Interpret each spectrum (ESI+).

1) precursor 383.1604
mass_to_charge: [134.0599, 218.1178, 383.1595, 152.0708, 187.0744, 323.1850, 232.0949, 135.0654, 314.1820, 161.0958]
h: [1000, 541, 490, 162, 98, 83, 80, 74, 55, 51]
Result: Likely formula C21H22N2O5 ([M+H]+, ion C21H23N2O5+). tR 435 s.
Peak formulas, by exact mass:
  m/z 134.0599 C8H8NO+
  m/z 152.0708 C8H10NO2+
  m/z 161.0958 C11H13O+
  m/z 218.1178 C13H16NO2+
  m/z 383.1595 precursor

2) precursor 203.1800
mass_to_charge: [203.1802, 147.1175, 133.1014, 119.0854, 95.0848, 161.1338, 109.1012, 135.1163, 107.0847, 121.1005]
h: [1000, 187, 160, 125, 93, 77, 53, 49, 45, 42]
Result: Composition C15H23+; not identified further. tR 477 s.
Peak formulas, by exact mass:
  m/z 95.0848 C7H11+
  m/z 107.0847 C8H11+
  m/z 109.1012 C8H13+
  m/z 119.0854 C9H11+
  m/z 121.1005 C9H13+
  m/z 133.1014 C10H13+
  m/z 135.1163 C10H15+
  m/z 147.1175 C11H15+
  m/z 203.1802 precursor

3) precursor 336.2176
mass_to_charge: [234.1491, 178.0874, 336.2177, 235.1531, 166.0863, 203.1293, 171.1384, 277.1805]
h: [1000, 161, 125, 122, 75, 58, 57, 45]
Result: Likely formula C19H29NO4 ([M+H]+, ion C19H30NO4+). tR 494 s.
Peak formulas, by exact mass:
  m/z 166.0863 C9H12NO2+
  m/z 171.1384 C10H19O2+
  m/z 178.0874 C10H12NO2+
  m/z 234.1491 C14H20NO2+
  m/z 277.1805 C17H25O3+
  m/z 336.2177 precursor

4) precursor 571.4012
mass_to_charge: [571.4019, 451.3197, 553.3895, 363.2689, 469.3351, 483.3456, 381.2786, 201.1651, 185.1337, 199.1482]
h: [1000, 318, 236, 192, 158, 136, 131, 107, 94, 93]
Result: Composition C35H55O6+; not identified further. tR 434 s.
Peak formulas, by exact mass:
  m/z 185.1337 C14H17+
  m/z 199.1482 C15H19+
  m/z 363.2689 C26H35O+
  m/z 381.2786 C26H37O2+
  m/z 451.3197 C30H43O3+
  m/z 483.3456 C31H47O4+
  m/z 553.3895 C35H53O5+
  m/z 571.4019 precursor

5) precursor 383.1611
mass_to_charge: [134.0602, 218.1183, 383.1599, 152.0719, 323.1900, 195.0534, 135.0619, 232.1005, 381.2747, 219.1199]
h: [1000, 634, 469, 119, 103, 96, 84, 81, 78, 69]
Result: Likely formula C21H22N2O5 ([M+H]+, ion C21H23N2O5+). tR 437 s.
Peak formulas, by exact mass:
  m/z 134.0602 C8H8NO+
  m/z 218.1183 C13H16NO2+
  m/z 383.1599 precursor

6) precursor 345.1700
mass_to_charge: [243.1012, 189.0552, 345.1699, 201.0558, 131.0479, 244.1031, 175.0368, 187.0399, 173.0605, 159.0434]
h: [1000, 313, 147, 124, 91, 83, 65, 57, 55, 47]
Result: Likely formula C20H24O5 ([M+H]+, ion C20H25O5+). tR 431 s.
Peak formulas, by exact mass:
  m/z 159.0434 C10H7O2+
  m/z 173.0605 C11H9O2+
  m/z 187.0399 C11H7O3+
  m/z 189.0552 C11H9O3+
  m/z 243.1012 C15H15O3+
  m/z 345.1699 precursor

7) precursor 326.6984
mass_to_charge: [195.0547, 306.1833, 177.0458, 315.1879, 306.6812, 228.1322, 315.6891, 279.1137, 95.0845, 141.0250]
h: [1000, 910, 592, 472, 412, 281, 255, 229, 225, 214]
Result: Unassigned. tR 522 s.

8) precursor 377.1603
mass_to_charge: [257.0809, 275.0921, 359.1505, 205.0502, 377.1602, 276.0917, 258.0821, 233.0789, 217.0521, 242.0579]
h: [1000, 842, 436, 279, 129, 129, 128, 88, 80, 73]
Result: Likely formula C20H24O7 ([M+H]+, ion C20H25O7+). Class: Coumarins and derivatives. tR 382 s.
Peak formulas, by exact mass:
  m/z 205.0502 C11H9O4+
  m/z 257.0809 C15H13O4+
  m/z 275.0921 C15H15O5+
  m/z 359.1505 C20H23O6+
  m/z 377.1602 precursor

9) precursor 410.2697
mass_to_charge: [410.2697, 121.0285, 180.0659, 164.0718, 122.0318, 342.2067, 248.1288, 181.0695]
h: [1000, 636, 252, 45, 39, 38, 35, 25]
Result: Best ion formula, uncertain: C26H36NO3+. tR 530 s.
Peak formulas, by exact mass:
  m/z 121.0285 C7H5O2+
  m/z 164.0718 C9H10NO2+
  m/z 180.0659 C9H10NO3+
  m/z 248.1288 C14H18NO3+
  m/z 342.2067 C21H28NO3+
  m/z 410.2697 precursor

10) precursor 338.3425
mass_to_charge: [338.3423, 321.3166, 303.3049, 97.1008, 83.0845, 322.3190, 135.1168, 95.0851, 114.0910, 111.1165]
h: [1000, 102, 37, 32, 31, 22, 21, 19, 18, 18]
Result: FA 22:1 amide, C22H43NO, [M+H]+ (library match). tR 681 s.
Peak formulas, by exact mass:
  m/z 95.0851 C7H11+
  m/z 97.1008 C7H13+
  m/z 111.1165 C8H15+
  m/z 114.0910 C6H12NO+
  m/z 135.1168 C10H15+
  m/z 303.3049 C22H39+
  m/z 321.3166 C22H41O+
  m/z 338.3423 precursor

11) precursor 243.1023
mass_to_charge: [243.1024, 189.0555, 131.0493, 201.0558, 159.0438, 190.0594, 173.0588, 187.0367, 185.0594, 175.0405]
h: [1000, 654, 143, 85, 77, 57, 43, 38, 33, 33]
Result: Composition C15H15O3+; not identified further. Class: Coumarins and derivatives. tR 383 s.
Peak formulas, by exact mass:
  m/z 131.0493 C9H7O+
  m/z 159.0438 C10H7O2+
  m/z 185.0594 C12H9O2+
  m/z 189.0555 C11H9O3+
  m/z 201.0558 C12H9O3+
  m/z 243.1024 precursor

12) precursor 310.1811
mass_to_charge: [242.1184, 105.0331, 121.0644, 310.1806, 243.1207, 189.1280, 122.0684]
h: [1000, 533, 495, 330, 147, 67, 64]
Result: Composition C20H24NO2+; not identified further. tR 395 s.
Peak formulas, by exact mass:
  m/z 105.0331 C7H5O+
  m/z 121.0644 C8H9O+
  m/z 189.1280 C13H17O+
  m/z 242.1184 C15H16NO2+
  m/z 310.1806 precursor

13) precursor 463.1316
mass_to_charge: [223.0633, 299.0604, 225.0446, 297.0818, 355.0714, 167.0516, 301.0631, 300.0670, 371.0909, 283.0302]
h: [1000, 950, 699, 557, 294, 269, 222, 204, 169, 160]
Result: Composition C23H22F3N2O3S+; not identified further. tR 546 s.
Peak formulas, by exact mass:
  m/z 167.0516 C6H9F2O3+
  m/z 283.0302 C15H9NO3S+•
  m/z 297.0818 C20H10FN2+
  m/z 299.0604 C16H13NO3S+•
  m/z 300.0670 C14H13F3NOS+
  m/z 371.0909 C21H17F2O2S+

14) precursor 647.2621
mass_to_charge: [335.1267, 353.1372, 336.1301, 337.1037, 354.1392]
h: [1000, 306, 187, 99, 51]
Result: Composition C38H40NaO8+; not identified further. tR 423 s.
Peak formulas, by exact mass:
  m/z 335.1267 C19H20NaO4+
  m/z 353.1372 C19H22NaO5+

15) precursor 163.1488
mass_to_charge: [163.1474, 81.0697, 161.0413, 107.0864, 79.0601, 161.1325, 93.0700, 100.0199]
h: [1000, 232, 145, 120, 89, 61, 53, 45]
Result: Composition C12H19+; not identified further. tR 508 s.
Peak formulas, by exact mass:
  m/z 81.0697 C6H9+
  m/z 93.0700 C7H9+
  m/z 107.0864 C8H11+
  m/z 163.1474 precursor

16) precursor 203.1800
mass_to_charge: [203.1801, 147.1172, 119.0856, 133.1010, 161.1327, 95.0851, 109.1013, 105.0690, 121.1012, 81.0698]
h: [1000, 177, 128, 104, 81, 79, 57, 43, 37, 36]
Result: Composition C15H23+; not identified further. tR 480 s.
Peak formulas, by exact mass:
  m/z 81.0698 C6H9+
  m/z 95.0851 C7H11+
  m/z 105.0690 C8H9+
  m/z 109.1013 C8H13+
  m/z 119.0856 C9H11+
  m/z 121.1012 C9H13+
  m/z 133.1010 C10H13+
  m/z 147.1172 C11H15+
  m/z 161.1327 C12H17+
  m/z 203.1801 precursor

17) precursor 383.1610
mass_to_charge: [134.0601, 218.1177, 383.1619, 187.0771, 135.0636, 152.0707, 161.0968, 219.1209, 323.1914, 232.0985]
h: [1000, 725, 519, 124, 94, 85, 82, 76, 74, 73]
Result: Likely formula C21H22N2O5 ([M+H]+, ion C21H23N2O5+). tR 436 s.
Peak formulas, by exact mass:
  m/z 134.0601 C8H8NO+
  m/z 152.0707 C8H10NO2+
  m/z 161.0968 C11H13O+
  m/z 218.1177 C13H16NO2+
  m/z 383.1619 precursor

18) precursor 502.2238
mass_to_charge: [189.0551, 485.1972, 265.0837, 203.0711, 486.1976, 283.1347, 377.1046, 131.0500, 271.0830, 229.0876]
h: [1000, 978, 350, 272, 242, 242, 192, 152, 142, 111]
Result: Likely formula C30H28O6 ([M+NH4]+, ion C30H32NO6+). tR 464 s.
Peak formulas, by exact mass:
  m/z 131.0500 C9H7O+
  m/z 189.0551 C11H9O3+
  m/z 203.0711 C12H11O3+
  m/z 485.1972 C30H29O6+

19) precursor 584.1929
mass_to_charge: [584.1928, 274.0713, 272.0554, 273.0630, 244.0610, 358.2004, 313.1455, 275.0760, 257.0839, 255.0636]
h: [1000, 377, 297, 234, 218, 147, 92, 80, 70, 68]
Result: Composition C33H30NO9+; not identified further. tR 495 s.
Peak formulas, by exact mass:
  m/z 244.0610 C13H10NO4+
  m/z 257.0839 C18H11NO+•
  m/z 272.0554 C14H10NO5+
  m/z 273.0630 C14H11NO5+•
  m/z 274.0713 C14H12NO5+
  m/z 313.1455 C22H19NO+•
  m/z 584.1928 precursor

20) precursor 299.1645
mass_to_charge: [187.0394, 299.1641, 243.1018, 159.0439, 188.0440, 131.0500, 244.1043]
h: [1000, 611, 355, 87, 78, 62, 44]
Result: Likely formula C19H22O3 ([M+H]+, ion C19H23O3+). tR 436 s.
Ranked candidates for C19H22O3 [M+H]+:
  7-hydroxy-6,8-bis(3-methylbut-2-enyl)chromen-2-one, CC(C)=CCc1cc2ccc(=O)oc2c(CC=C(C)C)c1O, p=0.15
  not listed, p=0.85
Peak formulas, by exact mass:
  m/z 131.0500 C9H7O+
  m/z 159.0439 C10H7O2+
  m/z 187.0394 C11H7O3+
  m/z 243.1018 C15H15O3+
  m/z 299.1641 precursor

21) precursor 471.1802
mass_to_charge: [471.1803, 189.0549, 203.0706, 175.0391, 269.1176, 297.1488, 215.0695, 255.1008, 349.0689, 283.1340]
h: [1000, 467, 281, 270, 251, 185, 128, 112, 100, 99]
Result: Likely formula C29H26O6 ([M+H]+, ion C29H27O6+). Class: Coumarins and derivatives. tR 403 s.
Peak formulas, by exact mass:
  m/z 175.0391 C10H7O3+
  m/z 189.0549 C11H9O3+
  m/z 203.0706 C12H11O3+
  m/z 215.0695 C13H11O3+
  m/z 269.1176 C17H17O3+
  m/z 283.1340 C18H19O3+
  m/z 297.1488 C19H21O3+
  m/z 471.1803 precursor

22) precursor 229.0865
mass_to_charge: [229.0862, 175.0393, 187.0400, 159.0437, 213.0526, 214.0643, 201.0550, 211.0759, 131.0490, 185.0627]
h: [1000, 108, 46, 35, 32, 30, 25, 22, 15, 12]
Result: Likely formula C14H12O3 ([M+H]+, ion C14H13O3+). tR 387 s.
Ranked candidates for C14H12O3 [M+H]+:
  Seselin, CC1(C)C=Cc2c(ccc3ccc(=O)oc23)O1, p=0.19
  Xanthyletin, CC1(C)C=Cc2cc3ccc(=O)oc3cc2O1, p=0.11
  not listed, p=0.70
Peak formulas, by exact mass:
  m/z 131.0490 C9H7O+
  m/z 159.0437 C10H7O2+
  m/z 175.0393 C10H7O3+
  m/z 187.0400 C11H7O3+
  m/z 201.0550 C12H9O3+
  m/z 211.0759 C14H11O2+
  m/z 229.0862 precursor

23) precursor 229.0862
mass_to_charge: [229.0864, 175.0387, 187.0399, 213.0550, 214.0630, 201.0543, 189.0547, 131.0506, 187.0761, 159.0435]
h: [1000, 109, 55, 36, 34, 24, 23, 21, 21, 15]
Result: Likely formula C14H12O3 ([M+H]+, ion C14H13O3+). tR 421 s.
Ranked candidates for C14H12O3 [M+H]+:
  Seselin, CC1(C)C=Cc2c(ccc3ccc(=O)oc23)O1, p=0.19
  Xanthyletin, CC1(C)C=Cc2cc3ccc(=O)oc3cc2O1, p=0.11
  not listed, p=0.70
Peak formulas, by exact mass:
  m/z 159.0435 C10H7O2+
  m/z 175.0387 C10H7O3+
  m/z 187.0399 C11H7O3+
  m/z 187.0761 C12H11O2+
  m/z 189.0547 C11H9O3+
  m/z 201.0543 C12H9O3+
  m/z 213.0550 C13H9O3+
  m/z 214.0630 C13H10O3+•
  m/z 229.0864 precursor

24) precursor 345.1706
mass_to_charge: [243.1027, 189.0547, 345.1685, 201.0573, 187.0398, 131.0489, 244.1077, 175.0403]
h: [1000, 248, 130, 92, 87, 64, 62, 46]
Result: Likely formula C20H24O5 ([M+H]+, ion C20H25O5+). tR 433 s.
Peak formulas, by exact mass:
  m/z 131.0489 C9H7O+
  m/z 187.0398 C11H7O3+
  m/z 189.0547 C11H9O3+
  m/z 243.1027 C15H15O3+
  m/z 345.1685 precursor

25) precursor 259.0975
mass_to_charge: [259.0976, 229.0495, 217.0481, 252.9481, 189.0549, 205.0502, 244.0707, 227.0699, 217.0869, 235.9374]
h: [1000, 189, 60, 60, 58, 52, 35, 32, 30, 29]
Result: Composition C15H15O4+; not identified further. tR 552 s.
Peak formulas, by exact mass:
  m/z 189.0549 C11H9O3+
  m/z 205.0502 C11H9O4+
  m/z 217.0869 C13H13O3+
  m/z 227.0699 C14H11O3+
  m/z 229.0495 C13H9O4+
  m/z 259.0976 precursor

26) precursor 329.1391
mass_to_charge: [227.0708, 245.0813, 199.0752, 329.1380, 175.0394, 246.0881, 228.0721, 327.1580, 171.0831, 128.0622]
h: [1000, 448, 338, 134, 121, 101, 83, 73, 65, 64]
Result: Composition C19H21O5+; not identified further. Class: Coumarins and derivatives. tR 393 s.
Peak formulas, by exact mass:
  m/z 175.0394 C10H7O3+
  m/z 199.0752 C13H11O2+
  m/z 227.0708 C14H11O3+
  m/z 245.0813 C14H13O4+
  m/z 246.0881 C14H14O4+•
  m/z 329.1380 precursor

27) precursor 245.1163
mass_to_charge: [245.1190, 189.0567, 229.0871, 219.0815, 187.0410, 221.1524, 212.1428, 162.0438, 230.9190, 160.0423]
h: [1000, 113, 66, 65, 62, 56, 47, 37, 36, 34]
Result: No annotation. tR 571 s.

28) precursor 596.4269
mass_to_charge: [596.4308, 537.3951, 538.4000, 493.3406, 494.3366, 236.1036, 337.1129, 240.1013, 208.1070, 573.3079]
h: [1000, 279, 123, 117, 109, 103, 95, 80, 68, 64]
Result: No confident match or formula. tR 528 s.

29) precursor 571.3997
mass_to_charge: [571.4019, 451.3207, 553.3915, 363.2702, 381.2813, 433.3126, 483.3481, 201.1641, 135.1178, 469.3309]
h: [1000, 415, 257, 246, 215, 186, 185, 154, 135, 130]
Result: Composition C35H55O6+; not identified further. tR 438 s.
Peak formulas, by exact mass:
  m/z 135.1178 C10H15+
  m/z 201.1641 C15H21+
  m/z 451.3207 C30H43O3+
  m/z 469.3309 C30H45O4+
  m/z 483.3481 C31H47O4+
  m/z 553.3915 C35H53O5+
  m/z 571.4019 precursor

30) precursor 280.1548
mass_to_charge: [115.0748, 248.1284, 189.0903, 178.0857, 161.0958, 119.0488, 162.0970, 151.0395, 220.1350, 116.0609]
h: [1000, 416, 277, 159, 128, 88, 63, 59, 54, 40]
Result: Composition C15H22NO4+; not identified further. tR 373 s.
Peak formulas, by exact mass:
  m/z 115.0748 C6H11O2+
  m/z 119.0488 C8H7O+
  m/z 151.0395 C8H7O3+
  m/z 161.0958 C11H13O+
  m/z 178.0857 C10H12NO2+
  m/z 189.0903 C12H13O2+
  m/z 248.1284 C14H18NO3+

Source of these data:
Source: Citrus sinensis
MS platform: maXis 4G
Preparation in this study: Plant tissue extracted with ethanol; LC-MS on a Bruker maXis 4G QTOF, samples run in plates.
Hlb disease rating: 2
Health: Survivor
Material: Roots
Genotype: rootstock: Sour Orange
Strain: Parson Brown
Dataset: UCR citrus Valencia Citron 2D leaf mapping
